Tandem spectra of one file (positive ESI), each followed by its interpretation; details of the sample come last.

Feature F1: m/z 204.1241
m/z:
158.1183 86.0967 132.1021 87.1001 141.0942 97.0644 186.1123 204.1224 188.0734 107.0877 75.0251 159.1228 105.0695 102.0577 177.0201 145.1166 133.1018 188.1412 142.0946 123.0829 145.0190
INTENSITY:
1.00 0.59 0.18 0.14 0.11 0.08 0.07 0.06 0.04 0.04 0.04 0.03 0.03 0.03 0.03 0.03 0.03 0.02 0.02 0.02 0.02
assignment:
[C8H16NO2+ (loss of CH2O2)] [C5H12N+] [C6H14NO2+ (loss of C3H4O2)] - - [C6H9O+] [C9H16NO3+ (loss of H2O)] [C9H18NO4+ (precursor)] - - - - - - - - - - - - -
Interpretation: The ion is C9H18NO4+. Observed at 172 s.

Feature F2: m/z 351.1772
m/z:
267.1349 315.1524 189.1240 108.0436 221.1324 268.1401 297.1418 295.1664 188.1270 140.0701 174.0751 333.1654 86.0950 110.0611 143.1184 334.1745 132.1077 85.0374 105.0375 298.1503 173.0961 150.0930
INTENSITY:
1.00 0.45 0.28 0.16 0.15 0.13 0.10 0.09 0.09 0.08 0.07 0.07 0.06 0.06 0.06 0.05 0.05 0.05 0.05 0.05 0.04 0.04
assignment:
[C13H19N2O4+ (loss of CH8O4)] - [C8H17N2O3+] - - - - - - [C7H10NO2+] - [C14H25N2O7+ (loss of H2O)] - [C6H8NO+] [C7H15N2O+] - - - - [C11H24NO8+ (loss of C3H3N)] [C12H13O+] -
Interpretation: Likely formula C14H26N2O8 ([M+H]+, ion C14H27N2O8+). Likely class: Carboxylic acids and derivatives. Observed at 127 s.

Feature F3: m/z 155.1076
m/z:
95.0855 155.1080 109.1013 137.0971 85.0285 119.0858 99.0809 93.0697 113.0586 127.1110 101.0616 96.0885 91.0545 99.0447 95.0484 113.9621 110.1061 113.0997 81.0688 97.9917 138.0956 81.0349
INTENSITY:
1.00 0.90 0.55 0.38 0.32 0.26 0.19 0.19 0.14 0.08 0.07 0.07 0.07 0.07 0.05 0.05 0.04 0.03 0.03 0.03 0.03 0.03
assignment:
[C7H11+ (loss of C2H4O2)] [C9H15O2+ (precursor)] [C8H13+ (loss of CH2O2)] [C9H13O+ (loss of H2O)] [C4H5O2+ (loss of C5H10)] [C9H11+ (loss of 2 H2O)] [C6H11O+ (loss of C3H4O)] [C7H9+ (loss of C2H6O2)] - - - - [C7H7+ (loss of C2H8O2)] [C5H7O2+ (loss of C4H8)] - - - - - - - -
Interpretation: The ion is C9H15O2+. Observed at 201 s.

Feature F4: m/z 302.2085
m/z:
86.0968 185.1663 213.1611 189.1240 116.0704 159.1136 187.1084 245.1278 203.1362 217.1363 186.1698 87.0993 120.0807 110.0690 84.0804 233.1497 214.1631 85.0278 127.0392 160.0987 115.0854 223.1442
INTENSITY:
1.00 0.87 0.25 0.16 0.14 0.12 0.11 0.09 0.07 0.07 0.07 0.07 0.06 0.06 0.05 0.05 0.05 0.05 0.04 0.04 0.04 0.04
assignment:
[C5H12N+] [C10H21N2O+] [C11H21N2O2+ (loss of C3H7NO2)] [C8H17N2O3+] [C5H10NO2+] [C7H15N2O2+] [C8H15N2O3+] - - - - - [C8H10N+] - [C5H10N+] [C10H21N2O4+ (loss of C4H7N)] - - [C6H7O3+] - - -
Interpretation: Likely formula C14H27N3O4 ([M+H]+, ion C14H28N3O4+). Observed at 155 s.
Candidates for C14H27N3O4 [M+H]+, with the chance of each: Ile-Val-Ala, CCC(C)C(N)C(=O)NC(C(=O)NC(C)C(=O)O)C(C)C (6%); Leu-Val-Ala, CC(C)CC(N)C(=O)NC(C(=O)NC(C)C(=O)O)C(C)C (4%); not listed (90%)

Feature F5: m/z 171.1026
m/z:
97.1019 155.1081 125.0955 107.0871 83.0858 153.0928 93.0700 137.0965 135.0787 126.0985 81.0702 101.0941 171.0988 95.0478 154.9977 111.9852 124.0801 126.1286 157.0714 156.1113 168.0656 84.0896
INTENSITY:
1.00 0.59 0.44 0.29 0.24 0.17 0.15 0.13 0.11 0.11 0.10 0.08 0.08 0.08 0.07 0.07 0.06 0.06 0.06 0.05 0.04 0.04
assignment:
[C7H13+ (loss of C2H2O3)] - [C8H13O+ (loss of CH2O2)] - [C6H11+ (loss of C3H4O3)] - [C7H9+ (loss of C2H6O3)] - - - [C6H9+ (loss of C3H6O3)] - - - - - - - - - - -
Interpretation: The ion is C9H15O3+. Observed at 181 s.

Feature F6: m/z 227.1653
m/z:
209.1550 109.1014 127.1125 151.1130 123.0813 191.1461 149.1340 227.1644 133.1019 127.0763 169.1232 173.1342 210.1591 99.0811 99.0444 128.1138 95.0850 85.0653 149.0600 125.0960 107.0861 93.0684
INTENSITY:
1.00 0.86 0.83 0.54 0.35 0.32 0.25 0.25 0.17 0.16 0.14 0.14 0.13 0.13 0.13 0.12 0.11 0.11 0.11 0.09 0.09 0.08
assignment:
[C13H21O2+ (loss of H2O)] [C8H13+] [C8H15O+] [C10H15O+ (loss of C3H8O2)] [C8H11O+] - [C11H17+ (loss of C2H6O3)] [C13H23O3+ (precursor)] [C10H13+ (loss of C3H10O3)] [C7H11O2+] [C10H17O2+ (loss of C3H6O)] [C13H17+ (loss of 3 H2O)] - [C6H11O+] [C5H7O2+] - [C7H11+] [C5H9O+] - [C8H13O+] [C8H11+] -
Interpretation: The ion is C13H23O3+. Observed at 179 s.

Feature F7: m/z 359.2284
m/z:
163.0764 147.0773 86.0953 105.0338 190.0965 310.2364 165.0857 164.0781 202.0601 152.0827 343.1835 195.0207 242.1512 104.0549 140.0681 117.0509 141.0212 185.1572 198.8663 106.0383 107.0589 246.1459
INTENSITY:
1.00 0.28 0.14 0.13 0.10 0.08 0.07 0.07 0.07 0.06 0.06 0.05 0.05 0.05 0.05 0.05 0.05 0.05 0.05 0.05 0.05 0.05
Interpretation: No confident match or formula. Observed at 125 s.

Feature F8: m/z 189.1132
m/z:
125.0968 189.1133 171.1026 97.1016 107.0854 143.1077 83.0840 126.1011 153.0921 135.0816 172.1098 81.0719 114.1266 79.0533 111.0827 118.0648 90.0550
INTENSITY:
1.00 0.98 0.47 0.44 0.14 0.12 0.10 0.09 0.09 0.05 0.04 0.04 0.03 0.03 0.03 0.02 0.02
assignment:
[C8H13O+ (loss of CH2O2 + H2O)] [C9H17O4+ (precursor)] [C9H15O3+ (loss of H2O)] [C7H13+ (loss of C2H4O4)] [C8H11+ (loss of CH6O4)] [C8H15O2+ (loss of CH2O2)] - - [C9H13O2+ (loss of 2 H2O)] [C9H11O+ (loss of 3 H2O)] - - - - - - -
Interpretation: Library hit: Azelaic acid; C9H16O4; [M+H]+; O=C(O)CCCCCCCC(=O)O. In shorthand, FA 9:1;O2. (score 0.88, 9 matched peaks). Observed at 180 s.

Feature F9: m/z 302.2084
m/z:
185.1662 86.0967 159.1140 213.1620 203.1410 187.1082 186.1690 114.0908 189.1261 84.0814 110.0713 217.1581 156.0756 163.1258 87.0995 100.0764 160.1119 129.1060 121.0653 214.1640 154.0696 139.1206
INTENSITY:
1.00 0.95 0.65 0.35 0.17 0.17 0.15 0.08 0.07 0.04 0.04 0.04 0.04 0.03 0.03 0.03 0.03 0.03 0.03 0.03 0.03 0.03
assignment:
[C10H21N2O+] [C5H12N+] [C7H15N2O2+] - [C9H19N2O3+ (loss of C5H9NO)] [C8H15N2O3+] - [C6H12NO+] - [C5H10N+] [C5H8N3+] - - - - - - - - - - -
Interpretation: Likely formula C14H27N3O4 ([M+H]+, ion C14H28N3O4+). Observed at 154 s.
Candidates for C14H27N3O4 [M+H]+, with the chance of each: Ile-Val-Ala, CCC(C)C(N)C(=O)NC(C(=O)NC(C)C(=O)O)C(C)C (6%); Leu-Val-Ala, CC(C)CC(N)C(=O)NC(C(=O)NC(C)C(=O)O)C(C)C (4%); not listed (90%)

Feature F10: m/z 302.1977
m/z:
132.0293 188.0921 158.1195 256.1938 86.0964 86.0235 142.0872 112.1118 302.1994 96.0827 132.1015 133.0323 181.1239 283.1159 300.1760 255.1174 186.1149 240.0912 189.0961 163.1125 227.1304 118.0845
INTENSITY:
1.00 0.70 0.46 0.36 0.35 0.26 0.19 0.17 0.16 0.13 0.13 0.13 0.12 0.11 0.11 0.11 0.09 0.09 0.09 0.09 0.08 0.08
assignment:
[C4H6NO4+] [C8H14NO4+] - - [C5H12N+] [C3H4NO2+] [C7H12NO2+] [C7H14N+] [C15H28NO5+ (precursor)] - [C6H14NO2+] - [C11H17O2+] - - - - - - [C11H15O+] - -
Interpretation: Likely formula C15H27NO5 ([M+H]+, ion C15H28NO5+). Likely class: Carboxylic acids and derivatives. Observed at 177 s.

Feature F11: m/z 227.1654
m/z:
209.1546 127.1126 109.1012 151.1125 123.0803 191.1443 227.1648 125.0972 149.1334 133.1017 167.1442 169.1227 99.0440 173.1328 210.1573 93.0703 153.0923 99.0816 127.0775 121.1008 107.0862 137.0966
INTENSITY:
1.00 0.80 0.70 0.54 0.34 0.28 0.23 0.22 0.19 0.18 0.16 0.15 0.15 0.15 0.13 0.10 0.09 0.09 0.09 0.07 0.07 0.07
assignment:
[C13H21O2+ (loss of H2O)] [C8H15O+] [C8H13+] [C10H15O+ (loss of C3H8O2)] [C8H11O+] [C13H19O+ (loss of 2 H2O)] [C13H23O3+ (precursor)] [C8H13O+] [C11H17+ (loss of C2H6O3)] [C10H13+ (loss of C3H10O3)] [C11H19O+ (loss of C2H4O2)] [C10H17O2+ (loss of C3H6O)] [C5H7O2+] [C13H17+ (loss of 3 H2O)] - [C7H9+] [C9H13O2+ (loss of C4H10O)] [C6H11O+] - [C9H13+] [C8H11+] [C9H13O+ (loss of C4H10O2)]
Interpretation: The ion is C13H23O3+. Observed at 178 s.

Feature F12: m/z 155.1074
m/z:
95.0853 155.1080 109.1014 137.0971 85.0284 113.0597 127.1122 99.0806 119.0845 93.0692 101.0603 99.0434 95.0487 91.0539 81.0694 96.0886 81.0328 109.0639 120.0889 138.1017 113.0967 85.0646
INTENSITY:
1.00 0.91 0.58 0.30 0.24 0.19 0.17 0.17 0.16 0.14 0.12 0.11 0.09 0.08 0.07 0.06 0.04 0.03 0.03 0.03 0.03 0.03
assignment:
[C7H11+ (loss of C2H4O2)] [C9H15O2+ (precursor)] [C8H13+ (loss of CH2O2)] [C9H13O+ (loss of H2O)] [C4H5O2+ (loss of C5H10)] [C6H9O2+ (loss of C3H6)] [C8H15O+ (loss of CO)] [C6H11O+ (loss of C3H4O)] - [C7H9+ (loss of C2H6O2)] [C5H9O2+ (loss of C4H6)] [C5H7O2+ (loss of C4H8)] [C6H7O+ (loss of C3H8O)] [C7H7+ (loss of C2H8O2)] [C6H9+ (loss of C3H6O2)] - [C5H5O+ (loss of C4H10O)] - - - - -
Interpretation: The ion is C9H15O2+. Observed at 193 s.

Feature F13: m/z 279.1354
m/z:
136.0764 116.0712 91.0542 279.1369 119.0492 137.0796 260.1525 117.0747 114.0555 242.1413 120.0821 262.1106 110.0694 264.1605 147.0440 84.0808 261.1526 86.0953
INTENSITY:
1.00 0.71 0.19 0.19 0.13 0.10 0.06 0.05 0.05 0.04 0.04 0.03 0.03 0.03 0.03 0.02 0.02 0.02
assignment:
[C8H10NO+ tyrosine immonium] [C5H10NO2+ (piece *N1CCCC1C(=O)O)] [C7H7+ benzyl/tropylium] [C14H19N2O4+ (precursor)] [C8H7O+] - - - [C5H8NO2+ (piece *N1CCCC1C(=O)O)] - [C8H10N+ phenylalanine immonium] - - - [C9H7O2+] [C5H10N+] - -
Interpretation: Neutral formula C14H18N2O4 ([M+H]+); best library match tyrosyl-proline, SMILES NC(Cc1ccc(O)cc1)C(=O)N1CCCC1C(=O)O. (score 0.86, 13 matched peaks). Observed at 152 s.

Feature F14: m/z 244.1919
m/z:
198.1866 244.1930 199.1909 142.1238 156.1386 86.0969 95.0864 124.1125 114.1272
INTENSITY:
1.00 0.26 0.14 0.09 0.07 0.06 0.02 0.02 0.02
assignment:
[C12H24NO+ (loss of CH2O2)] [C13H26NO3+ (precursor)] - [C8H16NO+] [C9H18NO+ (loss of C4H8O2)] [C5H12N+] - - -
Interpretation: Likely formula C13H25NO3 ([M+H]+, ion C13H26NO3+). Observed at 180 s.

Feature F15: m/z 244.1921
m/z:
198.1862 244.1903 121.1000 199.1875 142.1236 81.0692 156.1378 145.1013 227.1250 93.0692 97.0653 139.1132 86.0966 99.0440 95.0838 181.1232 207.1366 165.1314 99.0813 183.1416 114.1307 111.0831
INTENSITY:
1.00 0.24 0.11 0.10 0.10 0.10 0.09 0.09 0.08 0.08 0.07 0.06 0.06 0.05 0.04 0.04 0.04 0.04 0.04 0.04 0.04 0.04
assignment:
[C12H24NO+ (loss of CH2O2)] [C13H26NO3+ (precursor)] - - [C8H16NO+] [C6H9+] [C9H18NO+ (loss of C4H8O2)] [C11H13+ (loss of C2H13NO3)] - [C7H9+] [C6H9O+] [C9H15O+] [C5H12N+] [C5H7O2+] - [C11H17O2+ (loss of C2H9NO)] - - - - - -
Interpretation: Likely formula C13H25NO3 ([M+H]+, ion C13H26NO3+). Observed at 181 s.

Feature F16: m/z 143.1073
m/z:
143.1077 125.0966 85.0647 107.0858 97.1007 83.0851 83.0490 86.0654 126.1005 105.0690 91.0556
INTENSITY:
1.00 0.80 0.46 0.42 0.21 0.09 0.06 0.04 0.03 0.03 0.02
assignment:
[C8H15O2+ (precursor)] [C8H13O+ (loss of H2O)] [C5H9O+ (loss of C3H6O)] [C8H11+ (loss of 2 H2O)] [C7H13+ (loss of CH2O2)] [C6H11+ (loss of C2H4O2)] [C5H7O+ (loss of C3H8O)] - - - -
Interpretation: Likely formula C8H14O2 ([M+H]+, ion C8H15O2+). Observed at 156 s.

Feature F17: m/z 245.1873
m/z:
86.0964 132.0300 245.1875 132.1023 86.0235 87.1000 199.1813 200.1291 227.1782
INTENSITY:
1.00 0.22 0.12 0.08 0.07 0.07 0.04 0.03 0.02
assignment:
[C5H12N+] - [C12H25N2O3+ (precursor)] [C6H14NO2+] - - [C11H23N2O+ (loss of CH2O2)] - -
Interpretation: C12H24N2O3, seen as [M+H]+. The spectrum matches Leucylleucine, C(=O)(NC(CC(C)C)C(=O)O)C(N)CC(C)C (MSI level 2). Could also be H-Leu-Ile-OH (CCC(C)C(NC(=O)C(N)CC(C)C)C(=O)O). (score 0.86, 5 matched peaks). Observed at 163 s.

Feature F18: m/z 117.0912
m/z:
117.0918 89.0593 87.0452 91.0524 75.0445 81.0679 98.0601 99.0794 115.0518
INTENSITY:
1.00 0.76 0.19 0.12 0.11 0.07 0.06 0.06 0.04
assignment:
[C6H13O2+ (precursor)] [C4H9O2+ (loss of C2H4)] [C4H7O2+ (loss of C2H6)] - [C3H7O2+ (loss of C3H6)] - - - -
Interpretation: Likely formula C6H12O2 ([M+H]+, ion C6H13O2+). Observed at 196 s.
Candidates for C6H12O2 [M+H]+, with the chance of each: 2,2-dimethylbutyric acid, CCC(C)(C)C(=O)O (22%); 2-Methylvaleric Acid, CCCC(C)C(=O)O (8%); Butyl acetate, CCCCOC(C)=O (6%); Ethyl isobutyrate, CCOC(=O)C(C)C (6%); 2-ethylbutyric acid, CCC(CC)C(=O)O (6%); not listed (52%)

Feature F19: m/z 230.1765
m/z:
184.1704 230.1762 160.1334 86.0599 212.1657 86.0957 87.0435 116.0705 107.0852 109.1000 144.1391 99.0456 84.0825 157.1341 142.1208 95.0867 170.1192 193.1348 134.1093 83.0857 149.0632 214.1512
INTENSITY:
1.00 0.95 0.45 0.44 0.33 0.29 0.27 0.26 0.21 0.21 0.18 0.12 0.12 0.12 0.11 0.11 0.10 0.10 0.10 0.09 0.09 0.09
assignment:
[C11H22NO+ (loss of CH2O2)] [C12H24NO3+ (precursor)] [C8H18NO2+ (loss of C4H6O)] [C4H8NO+] [C12H22NO2+ (loss of H2O)] [C5H12N+] [C4H7O2+] [C5H10NO2+] [C8H11+] - [C8H18NO+ (loss of C4H6O2)] - - - - [C7H11+] [C9H16NO2+ (loss of C3H8O)] - - [C6H11+] - -
Interpretation: Likely formula C12H23NO3 ([M+H]+, ion C12H24NO3+). Observed at 170 s.

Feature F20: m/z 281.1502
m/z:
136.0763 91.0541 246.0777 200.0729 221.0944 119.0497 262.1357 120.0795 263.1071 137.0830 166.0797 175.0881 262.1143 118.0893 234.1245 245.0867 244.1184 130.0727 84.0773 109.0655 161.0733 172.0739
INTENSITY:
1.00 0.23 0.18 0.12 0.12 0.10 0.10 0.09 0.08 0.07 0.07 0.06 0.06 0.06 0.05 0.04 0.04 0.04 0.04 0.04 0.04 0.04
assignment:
[C8H10NO+] [C7H7+] - - - [C8H7O+] - - - - - [C10H11N2O+] - - - - - - - - - -
Interpretation: Likely formula C14H20N2O4 ([M+H]+, ion C14H21N2O4+). Observed at 146 s.
Candidates for C14H20N2O4 [M+H]+, with the chance of each: Tyrosyl-Valine, CC(C)C(NC(=O)C(N)Cc1ccc(O)cc1)C(=O)O (11%); CCCC(NC(=O)C(N)Cc1ccc(O)cc1)C(=O)O (in silico) (5%); CCCC(N)C(=O)NC(Cc1ccc(O)cc1)C(=O)O (3%); not listed (81%)

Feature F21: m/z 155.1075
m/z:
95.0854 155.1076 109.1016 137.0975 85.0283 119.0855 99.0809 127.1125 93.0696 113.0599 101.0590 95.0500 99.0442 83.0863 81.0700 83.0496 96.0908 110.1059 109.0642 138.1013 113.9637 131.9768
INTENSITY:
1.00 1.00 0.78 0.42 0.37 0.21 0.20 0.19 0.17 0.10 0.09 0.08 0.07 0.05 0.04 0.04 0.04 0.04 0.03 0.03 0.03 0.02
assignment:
[C7H11+ (loss of C2H4O2)] [C9H15O2+ (precursor)] [C8H13+ (loss of CH2O2)] [C9H13O+ (loss of H2O)] [C4H5O2+ (loss of C5H10)] [C9H11+ (loss of 2 H2O)] [C6H11O+ (loss of C3H4O)] [C8H15O+ (loss of CO)] [C7H9+ (loss of C2H6O2)] [C6H9O2+ (loss of C3H6)] - [C6H7O+ (loss of C3H8O)] [C5H7O2+ (loss of C4H8)] [C6H11+ (loss of C3H4O2)] [C6H9+ (loss of C3H6O2)] [C5H7O+ (loss of C4H8O)] - - - - - -
Interpretation: The ion is C9H15O2+. Observed at 194 s.

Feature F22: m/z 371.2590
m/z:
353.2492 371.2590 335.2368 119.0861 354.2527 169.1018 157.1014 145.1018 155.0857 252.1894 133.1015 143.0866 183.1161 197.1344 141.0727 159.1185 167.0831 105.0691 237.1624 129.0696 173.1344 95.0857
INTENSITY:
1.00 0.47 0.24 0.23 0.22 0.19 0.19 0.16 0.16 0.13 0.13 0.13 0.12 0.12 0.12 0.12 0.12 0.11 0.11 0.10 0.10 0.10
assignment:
[C24H33O2+ (loss of H2O)] [C24H35O3+ (precursor)] [C24H31O+ (loss of 2 H2O)] [C9H11+] - [C13H13+] [C12H13+] [C11H13+] [C12H11+] [C19H24+•] [C10H13+] [C11H11+] - [C15H17+] - - - - - [C10H9+] - [C7H11+]
Interpretation: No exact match. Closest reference: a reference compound, CC(C=CC(=O)O)C1CCC2C3C(O)CC4CC(O)CCC4(C)C3CCC12C ([M+H-H2O]+ 373.2737), shifted by -2.0157 (-H2). Ion formula C24H35O3+. The scaffold is a hypothesis. Observed at 191 s.

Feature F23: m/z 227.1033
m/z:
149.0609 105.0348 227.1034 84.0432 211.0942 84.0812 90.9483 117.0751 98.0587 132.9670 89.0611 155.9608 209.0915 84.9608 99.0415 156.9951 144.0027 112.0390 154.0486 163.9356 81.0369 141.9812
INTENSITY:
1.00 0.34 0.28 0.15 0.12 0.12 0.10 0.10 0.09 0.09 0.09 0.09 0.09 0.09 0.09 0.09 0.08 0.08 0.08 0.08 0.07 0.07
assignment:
[C9H9O2+ (loss of CH6N2O2)] [C7H5O+] [C10H15N2O4+ (precursor)] - - [C5H10N+] - - - - [C4H9O2+] - [C10H13N2O3+ (loss of H2O)] - - - - [C5H6NO2+] - - - -
Interpretation: The ion is C10H15N2O4+. Observed at 142 s.

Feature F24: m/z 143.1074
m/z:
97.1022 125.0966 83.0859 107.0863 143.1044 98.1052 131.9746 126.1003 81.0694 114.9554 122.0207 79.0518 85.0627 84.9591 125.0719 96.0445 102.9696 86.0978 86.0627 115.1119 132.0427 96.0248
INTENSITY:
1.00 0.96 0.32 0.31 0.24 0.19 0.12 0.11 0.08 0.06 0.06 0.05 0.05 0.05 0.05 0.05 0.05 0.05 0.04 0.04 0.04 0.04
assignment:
[C7H13+ (loss of CH2O2)] [C8H13O+ (loss of H2O)] [C6H11+ (loss of C2H4O2)] [C8H11+ (loss of 2 H2O)] - - - - [C6H9+ (loss of C2H6O2)] - - - - - - - - - - [C7H15O+ (loss of CO)] - -
Interpretation: Likely formula C8H14O2 ([M+H]+, ion C8H15O2+). Observed at 189 s.
Candidates for C8H14O2 [M+H]+, with the chance of each: CCCC1CCCC(=O)O1 (38%); gamma-Octanolactone, CCCCC1CCC(=O)O1 (12%); not listed (50%)

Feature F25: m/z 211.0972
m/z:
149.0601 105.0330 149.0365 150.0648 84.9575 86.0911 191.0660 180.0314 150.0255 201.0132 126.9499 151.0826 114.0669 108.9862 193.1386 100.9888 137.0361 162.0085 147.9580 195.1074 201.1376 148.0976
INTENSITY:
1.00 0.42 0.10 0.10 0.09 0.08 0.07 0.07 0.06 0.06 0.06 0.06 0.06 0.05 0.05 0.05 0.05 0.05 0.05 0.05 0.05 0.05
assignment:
[C9H9O2+ (loss of C2H6O2)] [C7H5O+] - - - - - - - - - - - - - - - - - - - -
Interpretation: Likely formula C11H14O4 ([M+H]+, ion C11H15O4+). Likely class: Benzene and substituted derivatives. Observed at 145 s.
Candidates for C11H14O4 [M+H]+, with the chance of each: 2-(2-Hydroxyethoxy)ethyl benzoate, O=C(OCCOCCO)c1ccccc1 (38%); 2-(methoxymethoxy)ethyl benzoate, COCOCCOC(=O)c1ccccc1 (15%); not listed (47%)

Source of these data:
Source: Homo sapiens
Mass spectrometer: maXis
Preparation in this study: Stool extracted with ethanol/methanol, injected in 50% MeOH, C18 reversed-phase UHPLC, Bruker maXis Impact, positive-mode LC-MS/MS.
Recent antibiotic use: Never
Material: stool
Clinical group: rotavirus vaccine responder
Extract: ethanol extraction
Project: CMI - UVA Fecal Metabolomics 10.11.2018
Tags: CMI, GNPS, Fecal, Metabolomics
